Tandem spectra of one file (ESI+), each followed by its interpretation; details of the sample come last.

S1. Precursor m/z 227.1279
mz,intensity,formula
227.1279,100,C12H19O4+ precursor
125.0961,51,C8H13O+
97.1012,37,C7H13+
189.1121,29,C9H17O4+
67.0546,15,C5H7+
107.0855,14,C8H11+
55.0547,11,C4H7+
83.0857,9,C6H11+
79.0544,8,C6H7+
171.1016,7,C9H15O3+
109.1012,7,C8H13+
135.0803,7,C9H11O+
81.0700,6,C6H9+
83.0493,6,C5H7O+
93.0699,5,C7H9+
153.0910,5,C9H13O2+
69.0338,3,C4H5O+
143.1066,3,C8H15O2+
69.0702,2,C5H9+
55.0183,2,C3H3O+
57.0340,2,
167.0706,2,
Result: The ion is C12H19O4+. Possibly formed in the source. RT = 2.8 min

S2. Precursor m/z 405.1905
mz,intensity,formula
167.0702,100,C9H11O3+
193.0858,22,C11H13O3+
163.0753,19,C10H11O2+
161.0597,9,C10H9O2+
131.0490,6,C9H7O+
181.0858,6,C10H13O3+
107.0491,5,C7H7O+
133.0647,4,C9H9O+
151.0753,4,C9H11O2+
355.1538,3,
179.0701,3,
137.0595,2,
187.0752,2,
177.0909,2,
105.0698,2,
323.1276,2,
219.1015,2,
147.0439,2,
145.0647,2,
Result: The ion is C22H29O7+. RT = 2.8 min

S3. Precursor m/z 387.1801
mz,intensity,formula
167.0703,100,C9H11O3+
193.0860,82,C11H13O3+
163.0754,69,C10H11O2+
355.1542,35,C21H23O5+
161.0598,29,C10H9O2+
181.0859,28,C10H13O3+
387.1807,21,C22H27O6+ precursor
131.0492,20,C9H7O+
151.0754,19,C9H11O2+
323.1277,16,C20H19O4+
133.0649,13,C9H9O+
179.0703,12,C10H11O3+
187.0753,11,C12H11O2+
107.0491,11,C7H7O+
137.0598,10,C8H9O2+
173.0597,10,C11H9O2+
177.0912,9,C11H13O2+
291.1019,8,C19H15O3+
145.0650,7,C10H9O+
205.0861,7,C12H13O3+
121.0648,7,C8H9O+
147.0439,6,C9H7O2+
Result: The ion is C22H27O6+. RT = 2.9 min

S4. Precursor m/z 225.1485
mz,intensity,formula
207.1380,100,C13H19O2+
137.0961,27,C9H13O+
99.0441,21,C5H7O2+
71.0495,20,C4H7O+
149.0962,14,C10H13O+
189.0911,12,
189.1274,11,C13H17O+
127.0753,8,C7H11O2+
165.1275,8,C11H17O+
225.1480,7,C13H21O3+ precursor
99.0804,6,C6H11O+
147.1169,5,C11H15+
161.0961,5,C11H13O+
179.1066,5,C11H15O2+
95.0491,5,C6H7O+
119.0856,5,C9H11+
107.0855,5,C8H11+
123.0804,5,C8H11O+
207.1018,5,
95.0855,4,C7H11+
121.0649,4,C8H9O+
135.0804,4,C9H11O+
Result: C13H21O3+; most likely C13H20O3 as [M+H]+. No structure assigned. RT = 2.9 min

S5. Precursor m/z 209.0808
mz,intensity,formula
177.0546,100,C10H9O3+
55.0184,77,C3H3O+
209.0808,73,C11H13O4+ precursor
149.0597,56,C9H9O2+
191.0701,49,C11H11O3+
121.0647,39,C8H9O+
145.0284,38,C9H5O2+
103.0542,21,C8H7+
131.0491,18,C9H7O+
125.0596,16,
153.0546,16,C8H9O3+
181.0857,15,
93.0699,14,C7H9+
163.0753,10,
91.0542,9,C7H7+
149.0960,9,
107.0491,8,C7H7O+
117.0334,8,C8H5O+
151.1118,7,
106.0413,7,
147.0439,7,C9H7O2+
166.0624,6,
Result: C11H12O4, [M+H]+: Sinapaldehyde or an isomer (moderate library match). c1(C=CC=O)cc(OC)c(O)c(OC)c1. RT = 2.9 min

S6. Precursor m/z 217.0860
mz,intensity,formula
217.0861,100,C13H13O3+ precursor
156.0570,32,C11H8O+•
202.0624,19,C12H10O3+•
184.0519,8,C12H8O2+•
128.0620,2,
156.1383,2,
157.1014,2,
174.0680,2,
199.1116,2,
181.1330,2,
175.1119,2,
131.0854,1,C10H11+
159.1171,1,
157.0650,1,C11H9O+
199.1466,1,
173.0596,1,
143.0856,1,
159.0805,1,
139.1118,1,
121.0648,1,
128.1434,1,
171.1173,1,
Result: The ion is C13H13O3+. RT = 2.9 min

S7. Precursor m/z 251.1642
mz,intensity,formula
251.1641,100,C15H23O3+ precursor
125.0961,76,C8H13O+
233.1535,53,C15H21O2+
99.0441,46,C5H7O2+
175.1119,41,C12H15O+
123.0805,40,C8H11O+
93.0700,39,C7H9+
85.0649,35,C5H9O+
109.0648,34,C7H9O+
169.1224,32,C10H17O2+
133.1010,30,C10H13+
135.0805,30,C9H11O+
107.0856,29,C8H11+
111.0805,25,C7H11O+
233.1175,24,
151.1119,23,C10H15O+
193.0498,22,
125.0599,21,C7H9O2+
121.0649,20,C8H9O+
191.1437,20,C13H19O+
215.1429,20,C15H19O+
105.0699,20,C8H9+
Result: The ion is C15H23O3+. RT = 2.9 min

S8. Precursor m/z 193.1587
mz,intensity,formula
193.1588,100,C13H21O+ precursor
135.1169,43,C10H15+
109.1013,38,C8H13+
133.1012,36,C10H13+
175.1483,32,C13H19+
119.0856,26,C9H11+
107.0856,24,C8H11+
95.0856,24,C7H11+
105.0700,22,C8H9+
123.0805,19,C8H11O+
137.0961,19,C9H13O+
121.1012,19,C9H13+
161.0598,17,
83.0493,17,C5H7O+
133.0649,15,
135.0806,14,C9H11O+
151.1119,13,C10H15O+
81.0702,12,C6H9+
109.0648,12,C7H9O+
147.1169,12,C11H15+
93.0700,11,C7H9+
149.1327,10,C11H17+
Result: The ion is C13H21O+. RT = 2.9 min.
Ranked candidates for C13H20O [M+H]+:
  Ionone, CC(=O)C=CC1C(C)=CCCC1(C)C (19%)
  not listed (81%)

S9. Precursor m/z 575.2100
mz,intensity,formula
575.2100,100,C27H36NaO12+ precursor
545.1991,23,C26H34NaO11+
544.1906,20,C26H33NaO11+•
189.0522,19,C9H10NaO3+
443.1682,15,C22H28NaO8+
397.1251,7,C20H22NaO7+
413.1576,7,C21H26NaO7+
155.0315,5,C5H8NaO4+
181.0494,5,C9H9O4+
529.1679,4,C25H30NaO11+
393.1520,4,C18H26NaO8+
543.1838,3,C26H32NaO11+
207.0649,3,C11H11O4+
424.0410,3,
73.0287,3,C3H5O2+
83.0494,3,C5H7O+
512.2624,2,
369.8837,2,
137.0238,2,C7H5O3+
426.3349,2,
64.9564,2,
Result: C27H36NaO12+; most likely C27H36O12 as [M+Na]+. No structure assigned. RT = 3.0 min.
Ranked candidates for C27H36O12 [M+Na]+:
  Lyoniside, COc1cc(C2c3c(cc(OC)c(O)c3OC)CC(CO)C2COC2OCC(O)C(O)C2O)cc(OC)c1O (17%)
  Prupaside, COc1cc(CC2COC(c3cc(OC)c(O)c(OC)c3)C2COC2OCC(O)C(O)C2O)cc(OC)c1O (5%)
  COc1cc(C2c3c(cc(OC)c(OC4OCC(O)C(O)C4O)c3OC)CC(CO)C2CO)cc(OC)c1O (4%)
  not listed (74%)

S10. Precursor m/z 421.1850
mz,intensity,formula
183.0653,100,C9H11O4+
167.0704,35,C9H11O3+
123.0441,25,C7H7O2+
233.1176,16,C14H17O3+
421.1821,15,C22H29O8+ precursor
249.1124,10,C14H17O4+
193.0858,9,C11H13O3+
153.0548,9,C8H9O3+
403.1738,9,
179.0700,6,C10H11O3+
140.0464,5,
151.0391,4,C8H7O3+
205.0863,4,
219.1019,4,
137.0598,3,
187.0757,3,
107.0489,3,
371.1507,3,
178.0623,3,
217.0859,3,
181.0858,3,
189.0907,2,
Result: C22H29O8+; most likely C22H28O8 as [M+H]+. No structure assigned. RT = 3.0 min.
Ranked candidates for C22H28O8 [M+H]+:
  COc1cc(CC2COCC2Cc2cc(OC)c(O)c(OC)c2O)cc(OC)c1O (in silico) (16%)
  not listed (84%)

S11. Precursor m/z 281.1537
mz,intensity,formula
107.0491,100,C7H7O+
133.0648,77,C9H9O+
147.0804,43,C10H11O+
187.1117,43,C13H15O+
281.1531,12,C19H21O2+ precursor
161.0961,9,C11H13O+
121.0648,9,C8H9O+
145.0647,5,C10H9O+
173.0960,4,
Result: The ion is C19H21O2+. RT = 3.0 min

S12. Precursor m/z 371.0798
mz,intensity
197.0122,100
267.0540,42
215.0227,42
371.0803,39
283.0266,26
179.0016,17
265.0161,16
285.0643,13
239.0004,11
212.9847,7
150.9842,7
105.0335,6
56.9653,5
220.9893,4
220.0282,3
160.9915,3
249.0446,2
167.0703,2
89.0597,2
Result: Not annotated. RT = 3.1 min

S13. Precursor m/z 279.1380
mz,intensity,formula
279.1378,100,C19H19O2+ precursor
223.0755,36,C15H11O2+
237.0911,28,C16H13O2+
261.1275,20,C19H17O+
251.1066,17,C17H15O2+
211.0753,14,C14H11O2+
225.0911,10,C15H13O2+
199.0753,7,C13H11O2+
197.0595,7,C13H9O2+
233.0963,5,C17H13O+
238.0987,5,C16H14O2+•
81.0701,4,C6H9+
219.0814,4,C16H11O+
250.0988,4,
233.1320,3,C18H17+
133.1012,2,C10H13+
205.0649,2,C15H9O+
175.1118,2,C12H15O+
131.0491,2,C9H7O+
236.0831,2,
261.1850,2,
210.0673,2,
Result: The ion is C19H19O2+. RT = 3.1 min

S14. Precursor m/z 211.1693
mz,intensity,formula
107.0855,100,C8H11+
71.0495,48,C4H7O+
175.1482,46,C13H19+
135.1168,42,C10H15+
105.0699,40,C8H9+
193.1587,32,C13H21O+
133.1012,23,C10H13+
153.0911,22,C9H13O2+
109.1012,21,C8H13+
95.0856,19,C7H11+
119.0856,19,
81.0701,17,C6H9+
125.0962,16,C8H13O+
99.0442,15,C5H7O2+
93.0700,11,C7H9+
105.0335,10,
149.0598,10,
109.0648,10,C7H9O+
151.1118,10,C10H15O+
123.1167,9,C9H15+
137.0962,8,C9H13O+
211.1683,7,C13H23O2+ precursor
Result: C13H23O2+; most likely C13H22O2 as [M+H]+. No structure assigned. RT = 3.1 min.
Ranked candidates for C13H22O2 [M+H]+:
  CC(=O)CCC=C(C)CCC(=O)C(C)C (in silico) (9%)
  C=C1CCC(O)C(C)(C)C1CCC(C)=O (7%)
  4-(4-hydroxy-2,6,6-trimethylcyclohexen-1-yl)butan-2-one, CC(=O)CCC1=C(C)CC(O)CC1(C)C (4%)
  not listed (80%)

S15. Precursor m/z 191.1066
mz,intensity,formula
191.1067,100,C12H15O2+ precursor
145.1012,79,C11H13+
109.0649,72,C7H9O+
163.1118,32,C11H15O+
105.0699,22,C8H9+
173.0961,19,C12H13O+
119.0855,17,C9H11+
133.1012,16,C10H13+
131.0856,15,C10H11+
147.1168,14,C11H15+
173.1325,9,
121.1012,8,C9H13+
107.0856,8,C8H11+
149.0961,7,C10H13O+
93.0699,7,C7H9+
83.0493,6,C5H7O+
135.1167,6,C10H15+
91.0542,5,C7H7+
81.0700,5,C6H9+
117.0699,5,C9H9+
135.0804,4,C9H11O+
149.1326,4,
Result: The ion is C12H15O2+. RT = 3.1 min

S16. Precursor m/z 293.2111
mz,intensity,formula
127.1118,100,C8H15O+
99.0441,100,C5H7O2+
125.0962,95,C8H13O+
123.0804,79,C8H11O+
275.2008,68,C18H27O2+
71.0495,66,C4H7O+
155.1067,62,C9H15O2+
107.0856,56,C8H11+
119.0856,52,C9H11+
93.0699,52,C7H9+
293.2112,49,C18H29O3+ precursor
275.1643,49,
149.0962,49,C10H13O+
109.1013,47,C8H13+
147.1169,45,C11H15+
125.0598,45,C7H9O2+
163.1118,43,C11H15O+
109.0648,42,C7H9O+
95.0857,40,C7H11+
105.0700,40,C8H9+
153.0913,37,C9H13O2+
171.1172,37,
Result: The ion is C18H29O3+. RT = 3.2 min

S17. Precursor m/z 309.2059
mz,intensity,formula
309.2040,100,C18H29O4+ precursor
139.0754,82,C8H11O2+
99.0441,62,C5H7O2+
291.1954,61,C18H27O3+
123.0805,44,C8H11O+
127.0754,43,C7H11O2+
291.1592,42,
93.0700,42,C7H9+
121.1011,42,C9H13+
163.1118,42,C11H15O+
109.0649,41,C7H9O+
273.1851,39,C18H25O2+
125.0961,37,C8H13O+
135.0802,36,C9H11O+
107.0856,35,C8H11+
111.0805,35,C7H11O+
81.0702,34,C6H9+
127.1117,34,C8H15O+
71.0496,33,C4H7O+
205.1227,33,C13H17O2+
137.0959,31,C9H13O+
95.0492,30,C6H7O+
Result: The ion is C18H29O4+. RT = 3.2 min

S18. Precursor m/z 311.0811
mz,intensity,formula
311.0809,100,C12H15N4O4S+ precursor
156.0768,73,C6H10N3O2+
156.0114,57,C6H6NO2S+
108.0444,29,C6H6NO+
245.1034,15,C12H13N4O2+
92.0495,13,C6H6N+
218.0231,11,C6H8N3O4S+
155.0688,5,
236.0336,4,
154.0611,3,C6H8N3O2+
173.0583,3,
68.0498,3,
230.0798,2,
110.0600,2,C6H8NO+
127.0502,2,C5H7N2O2+
Result: [M+H]+ of Sulfadimethoxine (C12H14N4O4S); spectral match. COc1cc(NS(=O)(=O)c2ccc(N)cc2)nc(OC)n1. RT = 3.2 min

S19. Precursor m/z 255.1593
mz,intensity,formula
169.0860,100,C9H13O3+
141.0910,27,C8H13O2+
209.1538,15,C13H21O2+
123.0805,13,C8H11O+
151.0756,13,C9H11O2+
149.0595,9,
95.0855,6,C7H11+
69.0339,5,C4H5O+
81.0702,3,
237.1485,3,
151.1114,3,
121.1010,3,
71.0495,3,
191.1434,3,
111.0805,2,
97.0650,2,
133.1014,2,
Result: The ion is C14H23O4+. RT = 3.2 min

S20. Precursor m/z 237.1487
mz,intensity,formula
237.1480,100,C14H21O3+ precursor
139.0754,98,C8H11O2+
151.0754,65,C9H11O2+
219.1381,36,C14H19O2+
99.0805,35,C6H11O+
123.0804,25,C8H11O+
127.1117,22,C8H15O+
149.0961,18,C10H13O+
71.0495,15,C4H7O+
95.0856,14,C7H11+
137.0600,11,C8H9O2+
93.0702,10,C7H9+
133.1012,10,C10H13+
121.1011,9,C9H13+
109.0649,9,C7H9O+
173.1327,8,C13H17+
177.0907,8,C11H13O2+
191.1430,8,C13H19O+
121.0648,7,C8H9O+
81.0702,7,C6H9+
107.0856,7,C8H11+
155.1073,7,C9H15O2+
Result: The ion is C14H21O3+. RT = 3.3 min

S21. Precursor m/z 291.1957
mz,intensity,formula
147.1169,100,C11H15+
291.1954,61,C18H27O3+ precursor
99.0441,60,C5H7O2+
273.1850,45,C18H25O2+
135.0804,40,C9H11O+
109.1013,38,C8H13+
137.0961,37,C9H13O+
133.1012,37,C10H13+
145.1013,35,C11H13+
163.1117,32,C11H15O+
205.1221,26,C13H17O2+
119.0857,24,C9H11+
215.1435,21,C15H19O+
233.1538,21,C15H21O2+
109.0649,20,C7H9O+
105.0700,20,C8H9+
123.0805,19,C8H11O+
71.0495,18,C4H7O+
107.0856,15,C8H11+
95.0854,13,C7H11+
255.1744,13,C18H23O+
81.0702,13,C6H9+
Result: C18H27O3+; most likely C18H26O3 as [M+H]+. No structure assigned. RT = 3.3 min

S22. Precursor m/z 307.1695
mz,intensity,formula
107.0492,100,C7H7O+
131.0492,68,C9H7O+
173.0962,55,C12H13O+
187.1117,38,C13H15O+
133.0648,35,C9H9O+
159.0805,33,C11H11O+
307.1678,25,C21H23O2+ precursor
213.1275,23,C15H17O+
147.0804,19,C10H11O+
121.0647,9,C8H9O+
189.1274,6,C13H17O+
157.0648,4,C11H9O+
289.1823,4,
171.0807,4,
145.0650,4,
161.0959,3,
209.0784,3,
109.0645,3,
99.0439,3,
175.1114,3,
201.0910,3,
123.0804,2,
Result: The ion is C21H23O2+. RT = 3.4 min

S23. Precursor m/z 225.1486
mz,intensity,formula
225.1484,100,C13H21O3+ precursor
155.1067,92,C9H15O2+
85.0650,77,C5H9O+
123.0805,33,C8H11O+
207.1382,30,C13H19O2+
71.0495,24,C4H7O+
140.0832,18,
107.0854,13,C8H11+
95.0857,11,C7H11+
81.0700,9,C6H9+
147.1169,8,C11H15+
93.0699,8,C7H9+
95.0491,8,C6H7O+
149.0963,8,C10H13O+
105.0701,7,C8H9+
99.0806,7,C6H11O+
175.1121,7,C12H15O+
55.0547,7,C4H7+
119.0851,7,C9H11+
167.0701,7,C9H11O3+
69.0337,7,C4H5O+
99.0440,7,C5H7O2+
Result: The ion is C13H21O3+. RT = 3.4 min

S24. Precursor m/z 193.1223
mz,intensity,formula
105.0336,100,C7H5O+
135.0804,97,C9H11O+
193.1222,89,C12H17O2+ precursor
133.1012,85,C10H13+
107.0856,59,C8H11+
161.0596,53,
105.0700,52,C8H9+
93.0699,39,C7H9+
133.0649,35,C9H9O+
147.1169,31,C11H15+
175.1118,27,C12H15O+
151.1118,23,C10H15O+
109.0648,23,C7H9O+
119.0857,20,C9H11+
175.1479,20,
95.0492,15,C6H7O+
91.0544,13,C7H7+
71.0495,12,C4H7O+
81.0700,12,C6H9+
95.0855,12,C7H11+
109.1015,12,C8H13+
135.1166,12,C10H15+
Result: The ion is C12H17O2+. RT = 3.4 min

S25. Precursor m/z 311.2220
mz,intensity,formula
193.1589,100,C13H21O+
107.0855,99,C8H11+
127.1117,98,C8H15O+
155.1066,68,C9H15O2+
211.1694,66,C13H23O2+
123.0805,63,C8H11O+
71.0495,63,C4H7O+
125.0961,63,C8H13O+
175.1482,55,C13H19+
99.0805,52,C6H11O+
275.2009,52,C18H27O2+
165.1274,50,C11H17O+
109.1012,50,C8H13+
293.2113,49,C18H29O3+
189.1273,47,
105.0699,44,C8H9+
93.0699,38,C7H9+
127.0753,37,C7H11O2+
133.1013,35,C10H13+
95.0856,35,C7H11+
156.0770,35,
85.0650,33,C5H9O+
Result: The ion is C18H31O4+. RT = 3.4 min

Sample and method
Species: Homo sapiens
Mass spectrometer: Q Exactive
Study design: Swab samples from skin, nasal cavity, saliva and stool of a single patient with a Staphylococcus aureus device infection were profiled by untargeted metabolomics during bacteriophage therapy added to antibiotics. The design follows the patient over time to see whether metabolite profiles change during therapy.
Treatment: bacteriophage therapy with antibiotics
Time: day 9
Extract: methanol-water (4:1)
Method: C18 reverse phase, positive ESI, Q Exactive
Material: saliva swab
Clinical group: Staphylococcus aureus device infection
Project: Bacteriophage
